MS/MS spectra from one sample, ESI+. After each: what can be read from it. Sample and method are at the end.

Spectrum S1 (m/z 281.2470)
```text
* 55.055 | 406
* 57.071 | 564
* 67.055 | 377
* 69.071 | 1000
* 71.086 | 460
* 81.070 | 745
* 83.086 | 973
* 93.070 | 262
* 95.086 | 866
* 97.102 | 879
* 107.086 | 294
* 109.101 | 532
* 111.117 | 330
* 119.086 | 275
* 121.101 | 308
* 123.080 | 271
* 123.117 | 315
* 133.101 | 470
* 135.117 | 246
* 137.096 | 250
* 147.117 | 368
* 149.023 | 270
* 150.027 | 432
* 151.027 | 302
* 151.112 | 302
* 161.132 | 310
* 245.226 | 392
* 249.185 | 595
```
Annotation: Composition C18H33O2+; not identified further. Likely class: Fatty Acyls. Estimated probability 1.00. tR 10.0 min.
Assigned peaks: 55.055 C4H7+; 57.071 C4H9+; 67.055 C5H7+; 69.071 C5H9+; 71.086 C5H11+; 81.070 C6H9+; 83.086 C6H11+; 93.070 C7H9+; 95.086 C7H11+; 97.102 C7H13+; 107.086 C8H11+; 109.101 C8H13+; 111.117 C8H15+; 119.086 C9H11+; 121.101 C9H13+; 123.080 C8H11O+; 123.117 C9H15+; 133.101 C10H13+; 135.117 C10H15+; 137.096 C9H13O+; 147.117 C11H15+; 151.112 C10H15O+; 245.226 C18H29+ loss of 2 H2O

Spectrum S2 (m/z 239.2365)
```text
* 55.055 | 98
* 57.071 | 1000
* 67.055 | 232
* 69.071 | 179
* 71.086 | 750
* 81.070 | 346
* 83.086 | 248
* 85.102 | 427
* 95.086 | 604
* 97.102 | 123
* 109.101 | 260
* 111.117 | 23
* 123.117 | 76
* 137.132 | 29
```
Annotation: Composition C16H31O+; not identified further. Likely class: Fatty Acyls. Estimated probability 1.00. tR 10.3 min.
Assigned peaks: 55.055 C4H7+; 57.071 C4H9+; 67.055 C5H7+; 69.071 C5H9+; 71.086 C5H11+; 81.070 C6H9+; 83.086 C6H11+; 85.102 C6H13+; 95.086 C7H11+; 97.102 C7H13+; 109.101 C8H13+; 123.117 C9H15+

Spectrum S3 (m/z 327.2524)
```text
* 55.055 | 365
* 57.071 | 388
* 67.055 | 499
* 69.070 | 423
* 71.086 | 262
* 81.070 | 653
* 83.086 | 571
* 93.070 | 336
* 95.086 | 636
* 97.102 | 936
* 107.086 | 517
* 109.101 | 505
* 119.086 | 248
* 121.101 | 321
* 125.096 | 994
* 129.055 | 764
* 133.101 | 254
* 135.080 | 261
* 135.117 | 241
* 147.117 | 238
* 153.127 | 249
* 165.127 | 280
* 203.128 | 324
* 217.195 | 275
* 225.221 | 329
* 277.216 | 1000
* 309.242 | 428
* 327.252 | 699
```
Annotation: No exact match. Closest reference: FA 18:1;O methyl ester ([M+H-H2O]+ 295.2632), shifted by +31.9898 (+O2). (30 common, 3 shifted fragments) That gives C19H35O4+. The link is tentative. tR 9.9 min.
Assigned peaks: 55.055 C4H7+; 57.071 C4H9+; 67.055 C5H7+; 69.070 C5H9+; 71.086 C5H11+; 81.070 C6H9+; 83.086 C6H11+; 93.070 C7H9+; 95.086 C7H11+; 97.102 C7H13+; 107.086 C8H11+; 109.101 C8H13+; 119.086 C9H11+; 121.101 C9H13+; 125.096 C8H13O+; 129.055 C6H9O3+; 133.101 C10H13+; 135.117 C10H15+; 147.117 C11H15+; 153.127 C10H17O+; 165.127 C11H17O+; 277.216 C18H29O2+ loss of CH6O2; 327.252 precursor

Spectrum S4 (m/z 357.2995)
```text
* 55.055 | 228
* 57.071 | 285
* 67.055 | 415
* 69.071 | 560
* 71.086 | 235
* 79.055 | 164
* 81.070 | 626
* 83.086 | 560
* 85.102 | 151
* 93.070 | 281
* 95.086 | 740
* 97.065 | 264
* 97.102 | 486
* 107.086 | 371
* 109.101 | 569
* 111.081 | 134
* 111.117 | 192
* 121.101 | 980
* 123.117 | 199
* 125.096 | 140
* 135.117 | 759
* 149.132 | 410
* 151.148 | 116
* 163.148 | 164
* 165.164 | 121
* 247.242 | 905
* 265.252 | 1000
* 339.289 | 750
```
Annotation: C21H40O4, seen as [M+H]+: MG 18:1. Compound class: monoacylglycerol. tR 9.8 min.
Assigned peaks: 55.055 C4H7+; 57.071 C4H9+; 67.055 C5H7+; 69.071 C5H9+; 71.086 C5H11+; 79.055 C6H7+; 81.070 C6H9+; 83.086 C6H11+; 85.102 C6H13+; 93.070 C7H9+; 95.086 C7H11+; 97.065 C6H9O+; 97.102 C7H13+; 107.086 C8H11+; 109.101 C8H13+; 111.081 C7H11O+; 111.117 C8H15+; 121.101 C9H13+; 123.117 C9H15+; 125.096 C8H13O+; 135.117 C10H15+; 149.132 C11H17+; 151.148 C11H19+; 163.148 C12H19+; 165.164 C12H21+; 247.242 C18H31+; 265.252 C18H33O+ loss of C3H8O3; 339.289 C21H39O3+ loss of H2O

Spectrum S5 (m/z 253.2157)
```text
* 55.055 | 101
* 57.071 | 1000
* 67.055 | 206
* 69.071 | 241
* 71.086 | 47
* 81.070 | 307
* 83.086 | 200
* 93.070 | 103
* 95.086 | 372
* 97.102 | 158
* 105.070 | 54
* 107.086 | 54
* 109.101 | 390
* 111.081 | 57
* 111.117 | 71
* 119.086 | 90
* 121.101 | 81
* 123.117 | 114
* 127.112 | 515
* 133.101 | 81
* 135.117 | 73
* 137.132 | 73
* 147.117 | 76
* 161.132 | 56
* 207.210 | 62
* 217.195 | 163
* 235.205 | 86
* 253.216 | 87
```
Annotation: Composition C16H29O2+; not identified further. Likely class: Fatty Acyls. Estimated probability 1.00. tR 9.8 min.
Assigned peaks: 55.055 C4H7+; 57.071 C4H9+; 67.055 C5H7+; 69.071 C5H9+; 71.086 C5H11+; 81.070 C6H9+; 83.086 C6H11+; 93.070 C7H9+; 95.086 C7H11+; 97.102 C7H13+; 105.070 C8H9+; 107.086 C8H11+; 109.101 C8H13+; 111.081 C7H11O+; 111.117 C8H15+; 119.086 C9H11+; 121.101 C9H13+; 123.117 C9H15+; 127.112 C8H15O+; 133.101 C10H13+; 135.117 C10H15+; 137.132 C10H17+; 207.210 C15H27+ loss of CH2O2; 217.195 C16H25+ loss of 2 H2O; 235.205 C16H27O+ loss of H2O; 253.216 precursor

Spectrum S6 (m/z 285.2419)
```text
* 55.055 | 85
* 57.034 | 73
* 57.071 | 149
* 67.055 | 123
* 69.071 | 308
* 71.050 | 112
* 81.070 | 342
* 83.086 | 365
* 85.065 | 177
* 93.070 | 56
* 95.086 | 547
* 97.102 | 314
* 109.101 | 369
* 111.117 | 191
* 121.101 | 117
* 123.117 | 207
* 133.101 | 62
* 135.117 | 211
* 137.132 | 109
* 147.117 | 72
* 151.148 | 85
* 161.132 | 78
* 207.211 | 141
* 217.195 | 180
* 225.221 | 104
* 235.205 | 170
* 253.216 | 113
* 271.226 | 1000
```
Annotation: Ion C17H33O3+, likely [M+H]+ of C17H32O3; structure open. Estimated probability 0.91. tR 10.4 min.
Assigned peaks: 55.055 C4H7+; 57.034 C3H5O+; 57.071 C4H9+; 67.055 C5H7+; 69.071 C5H9+; 71.050 C4H7O+; 81.070 C6H9+; 83.086 C6H11+; 85.065 C5H9O+; 93.070 C7H9+; 95.086 C7H11+; 97.102 C7H13+; 109.101 C8H13+; 111.117 C8H15+; 121.101 C9H13+; 123.117 C9H15+; 133.101 C10H13+; 135.117 C10H15+; 137.132 C10H17+; 147.117 C11H15+; 151.148 C11H19+; 207.211 C15H27+ loss of C2H6O3; 217.195 C16H25+ loss of CH8O3; 225.221 C15H29O+ loss of C2H4O2; 235.205 C16H27O+ loss of CH6O2; 253.216 C16H29O2+ loss of CH4O; 271.226 C16H31O3+ loss of CH2
Possible structures for C17H32O3 [M+H]+ (probability): methyl 12-oxohexadecanoate, CCCCC(=O)CCCCCCCCCCC(=O)OC (0.10); methyl 11-oxohexadecanoate, CCCCCC(=O)CCCCCCCCCC(=O)OC (0.03); other (0.87)

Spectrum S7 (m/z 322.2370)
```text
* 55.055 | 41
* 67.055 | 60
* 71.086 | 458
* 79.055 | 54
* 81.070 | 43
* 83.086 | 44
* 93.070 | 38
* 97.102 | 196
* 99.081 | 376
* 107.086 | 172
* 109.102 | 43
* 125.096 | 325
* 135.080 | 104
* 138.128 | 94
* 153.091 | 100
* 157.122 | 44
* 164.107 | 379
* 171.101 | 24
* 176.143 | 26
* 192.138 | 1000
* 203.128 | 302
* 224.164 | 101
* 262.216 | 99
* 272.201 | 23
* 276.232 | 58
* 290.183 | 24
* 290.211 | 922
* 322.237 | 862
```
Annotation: Ion C19H32NO3+, likely [M+H]+ of C19H31NO3; structure open. Likely class: Organooxygen compounds. Estimated probability 0.99. tR 10.1 min.
Assigned peaks: 55.055 C4H7+; 67.055 C5H7+; 71.086 C5H11+; 79.055 C6H7+; 81.070 C6H9+; 83.086 C6H11+; 97.102 C7H13+; 99.081 C6H11O+; 107.086 C8H11+; 109.102 C8H13+; 125.096 C8H13O+; 135.080 C9H11O+; 138.128 C9H16N+; 153.091 C9H13O2+; 157.122 C9H17O2+; 164.107 C10H14NO+; 192.138 C12H18NO+; 224.164 C13H22NO2+ loss of C6H10O; 262.216 C17H28NO+ loss of C2H4O2; 276.232 C18H30NO+ loss of CH2O2; 290.211 C18H28NO2+ loss of CH4O; 322.237 precursor

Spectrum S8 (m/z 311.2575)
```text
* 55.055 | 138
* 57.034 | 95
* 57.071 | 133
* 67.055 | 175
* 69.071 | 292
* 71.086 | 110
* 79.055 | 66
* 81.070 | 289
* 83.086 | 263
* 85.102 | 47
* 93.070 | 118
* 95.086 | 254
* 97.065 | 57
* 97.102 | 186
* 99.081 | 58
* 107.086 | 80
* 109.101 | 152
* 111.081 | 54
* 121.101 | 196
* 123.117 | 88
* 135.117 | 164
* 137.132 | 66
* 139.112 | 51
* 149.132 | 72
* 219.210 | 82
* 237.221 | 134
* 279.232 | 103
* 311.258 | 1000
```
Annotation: Composition C19H35O3+; not identified further. Likely class: Glycerolipids. Estimated probability 1.00. tR 9.8 min.
Assigned peaks: 55.055 C4H7+; 57.034 C3H5O+; 57.071 C4H9+; 67.055 C5H7+; 69.071 C5H9+; 71.086 C5H11+; 79.055 C6H7+; 81.070 C6H9+; 83.086 C6H11+; 85.102 C6H13+; 93.070 C7H9+; 95.086 C7H11+; 97.065 C6H9O+; 97.102 C7H13+; 99.081 C6H11O+; 107.086 C8H11+; 109.101 C8H13+; 111.081 C7H11O+; 121.101 C9H13+; 123.117 C9H15+; 135.117 C10H15+; 137.132 C10H17+; 139.112 C9H15O+; 149.132 C11H17+; 219.210 C16H27+ loss of C3H8O3; 237.221 C16H29O+ loss of C3H6O2; 279.232 C18H31O2+ loss of CH4O; 311.258 precursor

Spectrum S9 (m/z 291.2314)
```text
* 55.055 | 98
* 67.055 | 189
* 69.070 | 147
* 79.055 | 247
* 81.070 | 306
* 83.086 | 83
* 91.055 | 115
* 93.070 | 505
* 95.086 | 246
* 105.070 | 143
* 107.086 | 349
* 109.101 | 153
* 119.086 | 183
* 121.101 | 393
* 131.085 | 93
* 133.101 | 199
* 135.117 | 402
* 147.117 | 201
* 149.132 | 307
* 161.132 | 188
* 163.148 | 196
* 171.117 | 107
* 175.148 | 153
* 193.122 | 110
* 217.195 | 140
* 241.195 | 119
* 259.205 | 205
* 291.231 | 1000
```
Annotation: Composition C19H31O2+; not identified further. Likely class: Fatty Acyls. Estimated probability 1.00. tR 9.9 min.
Assigned peaks: 55.055 C4H7+; 67.055 C5H7+; 69.070 C5H9+; 79.055 C6H7+; 81.070 C6H9+; 83.086 C6H11+; 91.055 C7H7+; 93.070 C7H9+; 95.086 C7H11+; 105.070 C8H9+; 107.086 C8H11+; 109.101 C8H13+; 119.086 C9H11+; 121.101 C9H13+; 131.085 C10H11+; 133.101 C10H13+; 135.117 C10H15+; 147.117 C11H15+; 149.132 C11H17+; 161.132 C12H17+; 163.148 C12H19+; 175.148 C13H19+; 193.122 C12H17O2+ loss of C7H14; 217.195 C16H25+ loss of C3H6O2; 241.195 C18H25+ loss of CH6O2; 259.205 C18H27O+ loss of CH4O; 291.231 precursor

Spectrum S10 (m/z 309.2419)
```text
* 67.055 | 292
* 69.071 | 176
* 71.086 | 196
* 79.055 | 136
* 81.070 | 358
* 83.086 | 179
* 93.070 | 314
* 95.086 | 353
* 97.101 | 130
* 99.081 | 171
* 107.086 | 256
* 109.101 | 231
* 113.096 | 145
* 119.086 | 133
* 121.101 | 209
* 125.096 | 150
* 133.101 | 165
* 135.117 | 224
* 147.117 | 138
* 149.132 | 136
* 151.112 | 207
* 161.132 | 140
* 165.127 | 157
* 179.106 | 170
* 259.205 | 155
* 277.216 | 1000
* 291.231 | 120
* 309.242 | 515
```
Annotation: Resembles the [M+H-H2O]+ spectrum of FA 18:1;O methyl ester (m/z 295.2632); the precursor differs by +O -H2. 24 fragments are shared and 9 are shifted. That gives C19H33O3+. Treat the relationship as a lead only. tR 10.1 min.
Assigned peaks: 67.055 C5H7+; 69.071 C5H9+; 71.086 C5H11+; 79.055 C6H7+; 81.070 C6H9+; 83.086 C6H11+; 93.070 C7H9+; 95.086 C7H11+; 97.101 C7H13+; 99.081 C6H11O+; 107.086 C8H11+; 109.101 C8H13+; 119.086 C9H11+; 121.101 C9H13+; 125.096 C8H13O+; 133.101 C10H13+; 135.117 C10H15+; 147.117 C11H15+; 149.132 C11H17+; 151.112 C10H15O+; 161.132 C12H17+; 165.127 C11H17O+; 179.106 C11H15O2+; 259.205 C18H27O+ loss of CH6O2; 277.216 C18H29O2+ loss of CH4O; 309.242 precursor

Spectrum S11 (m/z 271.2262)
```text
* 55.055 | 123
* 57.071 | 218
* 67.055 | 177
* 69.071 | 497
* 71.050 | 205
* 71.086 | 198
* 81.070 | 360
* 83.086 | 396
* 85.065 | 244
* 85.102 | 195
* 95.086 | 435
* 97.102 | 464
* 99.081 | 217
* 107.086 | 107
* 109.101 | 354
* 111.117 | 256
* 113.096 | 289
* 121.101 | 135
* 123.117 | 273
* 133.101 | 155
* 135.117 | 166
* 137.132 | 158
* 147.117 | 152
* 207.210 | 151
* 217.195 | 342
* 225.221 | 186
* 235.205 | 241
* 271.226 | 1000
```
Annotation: Composition C16H31O3+; not identified further. Likely class: Fatty Acyls. Estimated probability 1.00. May be an in-source fragment of S6. tR 10.5 min.
Assigned peaks: 55.055 C4H7+; 57.071 C4H9+; 67.055 C5H7+; 69.071 C5H9+; 71.050 C4H7O+; 71.086 C5H11+; 81.070 C6H9+; 83.086 C6H11+; 85.065 C5H9O+; 85.102 C6H13+; 95.086 C7H11+; 97.102 C7H13+; 99.081 C6H11O+; 107.086 C8H11+; 109.101 C8H13+; 111.117 C8H15+; 113.096 C7H13O+; 121.101 C9H13+; 123.117 C9H15+; 133.101 C10H13+; 135.117 C10H15+; 137.132 C10H17+; 147.117 C11H15+; 207.210 C15H27+ loss of CH2O2 + H2O; 217.195 C16H25+ loss of 3 H2O; 225.221 C15H29O+ loss of CH2O2; 235.205 C16H27O+ loss of 2 H2O; 271.226 precursor

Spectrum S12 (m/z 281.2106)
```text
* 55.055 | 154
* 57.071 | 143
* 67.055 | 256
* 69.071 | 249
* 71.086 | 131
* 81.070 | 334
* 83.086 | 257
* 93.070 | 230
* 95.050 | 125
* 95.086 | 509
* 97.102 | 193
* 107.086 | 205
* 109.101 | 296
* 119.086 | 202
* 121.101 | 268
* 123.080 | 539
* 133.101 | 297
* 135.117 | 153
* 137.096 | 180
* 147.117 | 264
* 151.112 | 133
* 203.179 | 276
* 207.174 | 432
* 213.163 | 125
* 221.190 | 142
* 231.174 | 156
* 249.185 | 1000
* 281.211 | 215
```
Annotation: Composition C17H29O3+; not identified further. Estimated probability 1.00. tR 10.0 min.
Assigned peaks: 55.055 C4H7+; 57.071 C4H9+; 67.055 C5H7+; 69.071 C5H9+; 71.086 C5H11+; 81.070 C6H9+; 83.086 C6H11+; 93.070 C7H9+; 95.050 C6H7O+; 95.086 C7H11+; 97.102 C7H13+; 107.086 C8H11+; 109.101 C8H13+; 119.086 C9H11+; 121.101 C9H13+; 123.080 C8H11O+; 133.101 C10H13+; 135.117 C10H15+; 137.096 C9H13O+; 147.117 C11H15+; 151.112 C10H15O+; 203.179 C15H23+ loss of C2H6O3; 207.174 C14H23O+ loss of C3H6O2; 213.163 C16H21+ loss of CH8O3; 221.190 C15H25O+ loss of C2H4O2; 231.174 C16H23O+ loss of CH6O2; 249.185 C16H25O2+ loss of CH4O; 281.211 precursor

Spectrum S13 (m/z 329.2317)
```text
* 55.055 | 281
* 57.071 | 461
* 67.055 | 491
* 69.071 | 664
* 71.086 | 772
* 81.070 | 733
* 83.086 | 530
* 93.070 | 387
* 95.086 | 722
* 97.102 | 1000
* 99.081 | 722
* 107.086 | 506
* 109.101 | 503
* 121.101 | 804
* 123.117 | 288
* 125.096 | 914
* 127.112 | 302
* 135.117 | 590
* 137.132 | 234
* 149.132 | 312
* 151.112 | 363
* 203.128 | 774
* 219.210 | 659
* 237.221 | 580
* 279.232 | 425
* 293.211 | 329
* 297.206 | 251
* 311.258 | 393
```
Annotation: Level 3: related to FA 18:2;O, with +O2 (+31.9898 Da). 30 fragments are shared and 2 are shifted. So [M+H]+ of C18H32O5. The formula is firmer than the structure. tR 10.0 min.
Assigned peaks: 55.055 C4H7+; 57.071 C4H9+; 67.055 C5H7+; 69.071 C5H9+; 71.086 C5H11+; 81.070 C6H9+; 83.086 C6H11+; 93.070 C7H9+; 95.086 C7H11+; 97.102 C7H13+; 99.081 C6H11O+; 107.086 C8H11+; 109.101 C8H13+; 121.101 C9H13+; 123.117 C9H15+; 125.096 C8H13O+; 135.117 C10H15+; 137.132 C10H17+; 149.132 C11H17+; 293.211 C18H29O3+ loss of 2 H2O

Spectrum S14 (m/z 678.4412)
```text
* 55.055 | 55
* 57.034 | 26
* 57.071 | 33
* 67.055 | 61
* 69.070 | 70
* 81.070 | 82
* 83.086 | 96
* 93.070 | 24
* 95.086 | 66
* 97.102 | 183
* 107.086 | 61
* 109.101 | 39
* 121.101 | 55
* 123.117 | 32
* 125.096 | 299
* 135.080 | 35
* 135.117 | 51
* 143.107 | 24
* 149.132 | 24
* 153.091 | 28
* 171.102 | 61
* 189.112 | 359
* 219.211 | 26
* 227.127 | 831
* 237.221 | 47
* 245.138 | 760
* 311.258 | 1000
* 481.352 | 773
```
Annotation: Ion C34H64NO12+, likely [M+NH4]+ of C34H60O12; structure open. Estimated probability 0.96. tR 10.2 min.
Assigned peaks: 55.055 C4H7+; 67.055 C5H7+; 69.070 C5H9+; 81.070 C6H9+; 83.086 C6H11+; 95.086 C7H11+; 97.102 C7H13+; 107.086 C8H11+; 121.101 C9H13+; 125.096 C8H13O+; 135.117 C10H15+; 171.102 C9H15O3+; 189.112 C9H17O4+; 227.127 C12H19O4+; 237.221 C16H29O+; 245.138 C12H21O5+; 311.258 C19H35O3+; 481.352 C28H49O6+

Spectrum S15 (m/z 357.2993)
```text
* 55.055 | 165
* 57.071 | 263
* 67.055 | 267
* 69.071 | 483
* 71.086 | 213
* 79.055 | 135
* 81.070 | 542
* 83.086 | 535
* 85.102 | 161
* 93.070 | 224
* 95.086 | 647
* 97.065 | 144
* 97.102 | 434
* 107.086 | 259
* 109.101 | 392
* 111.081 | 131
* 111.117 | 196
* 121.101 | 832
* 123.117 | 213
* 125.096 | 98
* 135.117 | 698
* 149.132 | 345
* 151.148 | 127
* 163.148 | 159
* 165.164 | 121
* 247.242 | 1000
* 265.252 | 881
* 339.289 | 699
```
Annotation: Lipid MG 18:1 (C21H40O4, [M+H]+), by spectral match. Compound class: monoacylglycerol. tR 10.4 min.
Assigned peaks: 55.055 C4H7+; 57.071 C4H9+; 67.055 C5H7+; 69.071 C5H9+; 71.086 C5H11+; 79.055 C6H7+; 81.070 C6H9+; 83.086 C6H11+; 85.102 C6H13+; 93.070 C7H9+; 95.086 C7H11+; 97.065 C6H9O+; 97.102 C7H13+; 107.086 C8H11+; 109.101 C8H13+; 111.081 C7H11O+; 111.117 C8H15+; 121.101 C9H13+; 123.117 C9H15+; 125.096 C8H13O+; 135.117 C10H15+; 149.132 C11H17+; 151.148 C11H19+; 163.148 C12H19+; 165.164 C12H21+; 247.242 C18H31+; 265.252 C18H33O+ loss of C3H8O3; 339.289 C21H39O3+ loss of H2O

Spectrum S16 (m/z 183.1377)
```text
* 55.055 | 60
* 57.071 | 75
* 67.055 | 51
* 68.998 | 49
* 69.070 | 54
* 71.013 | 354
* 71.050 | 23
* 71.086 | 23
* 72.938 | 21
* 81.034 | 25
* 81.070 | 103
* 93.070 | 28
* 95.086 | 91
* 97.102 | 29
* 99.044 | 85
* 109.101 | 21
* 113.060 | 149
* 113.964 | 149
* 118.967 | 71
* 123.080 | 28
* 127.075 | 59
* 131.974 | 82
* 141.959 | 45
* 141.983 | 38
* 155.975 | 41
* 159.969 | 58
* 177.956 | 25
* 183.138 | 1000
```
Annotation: Ion C11H19O2+, likely [M+H]+ of C11H18O2; structure open. Estimated probability 0.94. tR 10.1 min.
Assigned peaks: 55.055 C4H7+; 57.071 C4H9+; 67.055 C5H7+; 68.998 C3HO2+; 69.070 C5H9+; 71.013 C3H3O2+; 71.050 C4H7O+; 71.086 C5H11+; 81.034 C5H5O+; 81.070 C6H9+; 93.070 C7H9+ loss of C4H10O2; 95.086 C7H11+ loss of C4H8O2; 97.102 C7H13+ loss of C4H6O2; 99.044 C5H7O2+ loss of C6H12; 109.101 C8H13+ loss of C3H6O2; 113.060 C6H9O2+ loss of C5H10; 123.080 C8H11O+ loss of C3H8O; 127.075 C7H11O2+ loss of C4H8; 183.138 precursor

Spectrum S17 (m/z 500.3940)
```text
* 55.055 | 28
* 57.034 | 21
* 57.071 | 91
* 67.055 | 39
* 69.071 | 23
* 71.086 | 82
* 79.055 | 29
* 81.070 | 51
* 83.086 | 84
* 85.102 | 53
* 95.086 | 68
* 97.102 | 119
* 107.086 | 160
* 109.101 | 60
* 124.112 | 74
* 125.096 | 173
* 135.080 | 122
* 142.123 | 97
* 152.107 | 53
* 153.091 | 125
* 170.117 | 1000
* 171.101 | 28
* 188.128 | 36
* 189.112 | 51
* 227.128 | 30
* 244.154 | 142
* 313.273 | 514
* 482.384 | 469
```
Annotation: Ion C28H54NO6+, likely [M+H]+ of C28H53NO6; structure open. Likely class: Glycerolipids. Estimated probability 1.00. tR 10.4 min.
Assigned peaks: 57.071 C4H9+; 71.086 C5H11+; 81.070 C6H9+; 83.086 C6H11+; 85.102 C6H13+; 95.086 C7H11+; 97.102 C7H13+; 107.086 C8H11+; 109.101 C8H13+; 124.112 C8H14N+; 125.096 C8H13O+; 135.080 C9H11O+; 142.123 C8H16NO+; 152.107 C9H14NO+; 153.091 C9H13O2+; 170.117 C9H16NO2+; 189.112 C9H17O4+; 244.154 C12H22NO4+; 313.273 C19H37O3+; 482.384 C28H52NO5+ loss of H2O

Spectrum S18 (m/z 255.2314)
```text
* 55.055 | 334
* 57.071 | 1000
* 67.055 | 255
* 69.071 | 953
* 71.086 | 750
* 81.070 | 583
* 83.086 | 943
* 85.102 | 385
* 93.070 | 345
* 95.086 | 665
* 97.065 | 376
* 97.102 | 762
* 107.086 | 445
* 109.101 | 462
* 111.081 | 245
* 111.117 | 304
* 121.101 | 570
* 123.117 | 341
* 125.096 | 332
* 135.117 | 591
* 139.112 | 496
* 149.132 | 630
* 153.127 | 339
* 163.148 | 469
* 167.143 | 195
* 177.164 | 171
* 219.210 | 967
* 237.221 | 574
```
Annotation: Composition C16H31O2+; not identified further. Likely class: Fatty Acyls. Estimated probability 1.00. tR 10.0 min.
Assigned peaks: 55.055 C4H7+; 57.071 C4H9+; 67.055 C5H7+; 69.071 C5H9+; 71.086 C5H11+; 81.070 C6H9+; 83.086 C6H11+; 85.102 C6H13+; 93.070 C7H9+; 95.086 C7H11+; 97.065 C6H9O+; 97.102 C7H13+; 107.086 C8H11+; 109.101 C8H13+; 111.081 C7H11O+; 111.117 C8H15+; 121.101 C9H13+; 123.117 C9H15+; 125.096 C8H13O+; 135.117 C10H15+; 139.112 C9H15O+; 153.127 C10H17O+; 167.143 C11H19O+ loss of C5H12O; 177.164 C13H21+ loss of C3H10O2; 219.210 C16H27+ loss of 2 H2O; 237.221 C16H29O+ loss of H2O

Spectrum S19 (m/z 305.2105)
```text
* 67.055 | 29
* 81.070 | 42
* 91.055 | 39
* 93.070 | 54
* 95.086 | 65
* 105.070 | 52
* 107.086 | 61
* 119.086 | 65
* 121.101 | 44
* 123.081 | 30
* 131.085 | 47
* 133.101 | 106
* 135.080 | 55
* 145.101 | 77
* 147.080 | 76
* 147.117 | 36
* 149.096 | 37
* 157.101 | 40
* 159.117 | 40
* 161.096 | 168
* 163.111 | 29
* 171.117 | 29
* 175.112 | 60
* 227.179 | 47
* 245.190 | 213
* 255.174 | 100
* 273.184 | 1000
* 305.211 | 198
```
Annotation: Composition C19H29O3+; not identified further. Estimated probability 1.00. tR 9.9 min.
Assigned peaks: 81.070 C6H9+; 93.070 C7H9+; 95.086 C7H11+; 105.070 C8H9+; 107.086 C8H11+; 119.086 C9H11+; 121.101 C9H13+; 131.085 C10H11+; 133.101 C10H13+; 135.080 C9H11O+; 145.101 C11H13+; 147.080 C10H11O+; 161.096 C11H13O+; 175.112 C12H15O+; 227.179 C17H23+ loss of C2H6O3; 245.190 C17H25O+ loss of C2H4O2; 255.174 C18H23O+ loss of CH6O2; 273.184 C18H25O2+ loss of CH4O; 305.211 precursor
Possible structures for C19H28O3 [M+H]+ (probability): CCC=CC=C1C(=O)C=CC1CCCCCCCC(=O)OC (0.21); other (0.79)

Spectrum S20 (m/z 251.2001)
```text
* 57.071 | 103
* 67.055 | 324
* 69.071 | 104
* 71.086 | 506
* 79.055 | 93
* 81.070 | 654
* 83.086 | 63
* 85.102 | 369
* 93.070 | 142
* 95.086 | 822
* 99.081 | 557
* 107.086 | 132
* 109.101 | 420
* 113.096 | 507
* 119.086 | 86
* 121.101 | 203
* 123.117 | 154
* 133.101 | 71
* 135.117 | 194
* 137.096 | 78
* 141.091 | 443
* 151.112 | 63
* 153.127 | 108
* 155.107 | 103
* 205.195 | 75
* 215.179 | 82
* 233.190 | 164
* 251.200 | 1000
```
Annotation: Composition C16H27O2+; not identified further. Estimated probability 1.00. tR 10.2 min.
Assigned peaks: 57.071 C4H9+; 67.055 C5H7+; 69.071 C5H9+; 71.086 C5H11+; 79.055 C6H7+; 81.070 C6H9+; 83.086 C6H11+; 85.102 C6H13+; 93.070 C7H9+; 95.086 C7H11+; 99.081 C6H11O+; 107.086 C8H11+; 109.101 C8H13+; 113.096 C7H13O+; 119.086 C9H11+; 121.101 C9H13+; 123.117 C9H15+; 133.101 C10H13+; 135.117 C10H15+; 137.096 C9H13O+; 141.091 C8H13O2+; 151.112 C10H15O+; 153.127 C10H17O+ loss of C6H10O; 155.107 C9H15O2+ loss of C7H12; 205.195 C15H25+ loss of CH2O2; 215.179 C16H23+ loss of 2 H2O; 233.190 C16H25O+ loss of H2O; 251.200 precursor

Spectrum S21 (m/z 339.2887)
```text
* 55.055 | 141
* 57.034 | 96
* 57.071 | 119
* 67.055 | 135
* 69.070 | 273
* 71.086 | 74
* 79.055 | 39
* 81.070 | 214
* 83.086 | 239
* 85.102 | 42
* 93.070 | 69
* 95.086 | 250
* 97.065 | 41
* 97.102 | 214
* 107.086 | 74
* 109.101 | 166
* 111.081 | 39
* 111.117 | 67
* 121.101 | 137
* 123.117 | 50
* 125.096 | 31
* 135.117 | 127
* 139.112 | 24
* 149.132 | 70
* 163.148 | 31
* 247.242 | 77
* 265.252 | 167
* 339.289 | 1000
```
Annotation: Composition C21H39O3+; not identified further. Likely class: Glycerolipids. Estimated probability 1.00. tR 10.4 min.
Assigned peaks: 55.055 C4H7+; 57.034 C3H5O+; 57.071 C4H9+; 67.055 C5H7+; 69.070 C5H9+; 71.086 C5H11+; 79.055 C6H7+; 81.070 C6H9+; 83.086 C6H11+; 85.102 C6H13+; 93.070 C7H9+; 95.086 C7H11+; 97.065 C6H9O+; 97.102 C7H13+; 107.086 C8H11+; 109.101 C8H13+; 111.081 C7H11O+; 111.117 C8H15+; 121.101 C9H13+; 123.117 C9H15+; 125.096 C8H13O+; 135.117 C10H15+; 139.112 C9H15O+; 149.132 C11H17+; 163.148 C12H19+; 247.242 C18H31+ loss of C3H8O3; 265.252 C18H33O+ loss of C3H6O2; 339.289 precursor

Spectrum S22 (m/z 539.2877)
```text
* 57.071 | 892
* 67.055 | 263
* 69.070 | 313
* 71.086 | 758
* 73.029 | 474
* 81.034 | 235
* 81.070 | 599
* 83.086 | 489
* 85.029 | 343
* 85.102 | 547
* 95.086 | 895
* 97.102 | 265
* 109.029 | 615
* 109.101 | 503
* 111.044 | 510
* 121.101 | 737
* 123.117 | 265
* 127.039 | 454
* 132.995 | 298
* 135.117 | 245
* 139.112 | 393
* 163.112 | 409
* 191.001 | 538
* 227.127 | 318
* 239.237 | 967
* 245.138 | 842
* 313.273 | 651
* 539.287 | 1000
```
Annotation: Composition C25H47O10S+; not identified further. This ion alone may not settle the call. Estimated probability 0.93. tR 10.0 min.
Assigned peaks: 57.071 C4H9+; 67.055 C5H7+; 69.070 C5H9+; 71.086 C5H11+; 73.029 C3H5O2+; 81.034 C5H5O+; 81.070 C6H9+; 83.086 C6H11+; 85.029 C4H5O2+; 85.102 C6H13+; 95.086 C7H11+; 97.102 C7H13+; 109.029 C6H5O2+; 109.101 C8H13+; 111.044 C6H7O2+; 121.101 C9H13+; 123.117 C9H15+; 127.039 C6H7O3+; 132.995 C4H5O3S+; 135.117 C10H15+; 139.112 C9H15O+; 163.112 C11H15O+; 191.001 C6H7O5S+; 227.127 C12H19O4+; 239.237 C16H31O+; 245.138 C12H21O5+; 313.273 C19H37O3+; 539.287 precursor

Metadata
Source given for the study: environmental samples
Mass spectrometer: QExactive+
Material: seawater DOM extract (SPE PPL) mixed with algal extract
Treatment: algal extract only
Title: DOM LCMS Interlab Ring Trial - Lab 9
Repository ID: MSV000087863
